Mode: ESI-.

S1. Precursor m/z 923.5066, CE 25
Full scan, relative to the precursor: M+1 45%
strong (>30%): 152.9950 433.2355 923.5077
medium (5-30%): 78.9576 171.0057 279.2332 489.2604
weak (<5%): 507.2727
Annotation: Lipid *OCC(O)COP(=O)(O)OCC(O)COP(=O)(O)OCC(O)CO* with * = 2 chains, 36:4 in total (C45H82O15P2, [M-H]-), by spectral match. Sum composition; the individual chains are not resolved. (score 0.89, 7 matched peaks). Observed at 381 s.
Peak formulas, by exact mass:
  152.9950 = C3H6O5P-
  171.0057 = C3H8O6P-
  279.2332 = C18H31O2-
  433.2355 = C21H38O7P-
  489.2604 = C24H42O8P-
  507.2727 = C24H44O9P-
  923.5077 = C45H81O15P2- (precursor)

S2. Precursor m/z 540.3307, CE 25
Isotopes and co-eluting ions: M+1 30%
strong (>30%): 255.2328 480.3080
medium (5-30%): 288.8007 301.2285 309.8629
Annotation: [M+HCOO]- of LPC 16:0, C24H50NO7P (rule-based lipid annotation). Observed at 382 s.
Peak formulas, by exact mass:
  255.2328 = C16H31O2-
  480.3080 = C23H47NO7P- (C2H4O2 lost)

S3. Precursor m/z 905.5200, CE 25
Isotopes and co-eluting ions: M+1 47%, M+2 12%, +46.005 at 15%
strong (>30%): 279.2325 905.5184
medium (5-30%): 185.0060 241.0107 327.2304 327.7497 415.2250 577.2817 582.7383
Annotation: Likely formula C49H79O13P ([M-H]-, ion C49H78O13P-). Observed at 382 s.
Peak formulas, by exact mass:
  241.0107 = C6H10O8P-
  279.2325 = C18H31O2-
  327.2304 = C15H36O5P-
  415.2250 = C21H36O6P-
  905.5184 = C49H78O13P- (precursor)

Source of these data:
Organism: Mus musculus
Instrument: Thermo Q Exactive Plus Orbitrap
Sample metadata: treatment: 24 h fasting then N-acetylcysteine; material: liver; genotype: wild type; method: negative mode, reversed phase C18; time: 3 h NAC; chromatography: Reversed phase; ACQUITY UPLC CSH C18 (100 x 2.1mm,1.7um)
Study: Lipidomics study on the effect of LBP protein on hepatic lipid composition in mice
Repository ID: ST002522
